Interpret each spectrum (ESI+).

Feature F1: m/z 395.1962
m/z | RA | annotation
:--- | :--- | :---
81.0700 | 6 | C6H9+
95.0855 | 4 | C7H11+
97.1012 | 3 | 
107.0492 | 26 | C7H7O+
107.0857 | 3 | 
109.1016 | 3 | 
119.0859 | 3 | 
133.1014 | 4 | 
145.1015 | 4 | 
152.0708 | 5 | C8H10NO2+
157.1012 | 3 | 
159.1167 | 4 | 
229.1335 | 30 | C14H17N2O+
230.1367 | 6 | 
271.1435 | 9 | C16H19N2O2+
272.1241 | 3 | 
273.1231 | 3 | 
288.1458 | 10 | 
289.1539 | 100 | C16H21N2O3+
290.1573 | 22 | 
335.1747 | 3 | 
395.1965 | 30 | precursor
ID: Ion C23H27N2O4+, likely [M+H]+ of C23H26N2O4; structure open. Confidence 0.95. Observed at 270 s.

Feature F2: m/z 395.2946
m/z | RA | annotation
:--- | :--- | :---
81.0700 | 59 | C6H9+
93.0698 | 9 | C7H9+
95.0854 | 15 | C7H11+
97.1012 | 11 | C7H13+
105.0699 | 12 | C8H9+
107.0856 | 14 | C8H11+
109.1013 | 13 | C8H13+
119.0856 | 8 | C9H11+
121.1014 | 8 | C9H13+
131.0858 | 12 | C10H11+
143.0859 | 11 | C11H11+
145.1013 | 18 | C11H13+
157.1012 | 47 | C12H13+
159.1169 | 16 | C12H15+
169.1012 | 8 | C13H13+
171.1168 | 11 | C13H15+
183.1168 | 9 | C14H15+
197.1327 | 13 | C15H17+
211.1481 | 14 | C16H19+
225.1638 | 10 | C17H21+
253.1942 | 10 | C19H25+
395.2944 | 100 | precursor
ID: The ion is C27H39O2+. Likely class: Steroids and steroid derivatives. Confidence 1.00. Observed at 266 s.

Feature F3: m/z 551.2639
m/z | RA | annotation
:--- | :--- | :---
81.0707 | 3 | 
86.0972 | 4 | 
95.0863 | 3 | 
104.1081 | 3 | 
107.0867 | 3 | 
109.1021 | 2 | 
133.1030 | 3 | 
147.1177 | 2 | 
166.0878 | 3 | 
180.1040 | 2 | 
184.0734 | 7 | 
417.3307 | 2 | 
453.2379 | 4 | 
453.2979 | 100 | C27H42NaO4+
454.3008 | 36 | 
455.3070 | 4 | 
471.3081 | 83 | C27H44NaO5+
472.3117 | 30 | 
473.3253 | 4 | 
ID: Ion C27H44NaO8S+, likely [M+Na]+ of C27H44O8S; structure open. Likely class: Steroids and steroid derivatives. Confidence 0.93. Observed at 267 s.

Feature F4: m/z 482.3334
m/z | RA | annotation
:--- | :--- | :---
75.0265 | 100 | C3H7S+
92.0528 | 28 | C3H10NS+
107.0855 | 5 | C8H11+
126.0221 | 5 | C2H8NO3S+
145.1013 | 5 | C11H13+
147.1169 | 5 | C11H15+
159.1167 | 7 | C12H15+
174.0948 | 15 | C8H16NOS+
199.1482 | 7 | C15H19+
209.1325 | 13 | C16H17+
213.1638 | 12 | C16H21+
227.1433 | 9 | C16H19O+
227.1786 | 8 | C17H23+
241.1949 | 4 | C18H25+
319.2415 | 15 | C24H31+
320.2453 | 5 | 
337.2519 | 27 | C24H33O+
338.2549 | 8 | 
428.2983 | 54 | C27H42NOS+
429.3014 | 22 | 
446.3084 | 14 | C27H44NO2S+
447.3081 | 6 | 
ID: Ion C27H48NO4S+, likely [M+H]+ of C27H47NO4S; structure open. Likely class: Steroids and steroid derivatives. Confidence 0.96. Observed at 270 s.
Chance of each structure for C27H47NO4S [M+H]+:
- CSCCNC(=O)CCC(C)C1CCC2C3C(O)CC4CC(O)CCC4(C)C3CC(O)C12C 0.45
- CSCCNC(=O)CCC(C)C1CCC2C3C(O)C(O)C4CC(O)CCC4(C)C3CCC12C 0.14
- CSCCNC(=O)CCC(C)C1C(O)CC2C3C(O)CC4CC(O)CCC4(C)C3CCC21C (in silico) 0.03
- something else 0.38

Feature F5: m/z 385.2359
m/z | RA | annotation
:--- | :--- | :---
81.0699 | 30 | C6H9+
95.0855 | 53 | C7H11+
107.0855 | 23 | C8H11+
109.1012 | 41 | C8H13+
113.0963 | 22 | C7H13O+
121.1013 | 21 | C9H13+
131.0856 | 28 | C10H11+
133.1014 | 19 | C10H13+
145.1013 | 23 | C11H13+
147.1171 | 22 | C11H15+
159.1167 | 21 | C12H15+
161.0961 | 28 | C11H13O+
173.0963 | 32 | C12H13O+
185.1328 | 29 | C14H17+
213.1275 | 70 | C15H17O+
231.1378 | 41 | C15H19O2+
321.2207 | 24 | C23H29O+
349.2165 | 23 | C24H29O2+
367.2264 | 52 | C24H31O3+
367.2984 | 26 | 
369.2418 | 27 | 
385.2365 | 100 | precursor
ID: Ion formula probably C24H33O4+. Confidence 0.84. Observed at 268 s.

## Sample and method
Sample origin: Mus musculus
Acquired on: Q Exactive
Study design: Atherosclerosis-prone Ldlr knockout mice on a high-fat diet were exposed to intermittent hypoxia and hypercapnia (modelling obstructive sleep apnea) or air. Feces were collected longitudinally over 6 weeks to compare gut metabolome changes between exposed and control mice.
Health: healthy
Method: RPLC positive mode Q Exactive
Genotype: Ldlr knockout
Medium: high-fat diet
Time: age 14 weeks
Treatment: air (control)
Material: feces
Project: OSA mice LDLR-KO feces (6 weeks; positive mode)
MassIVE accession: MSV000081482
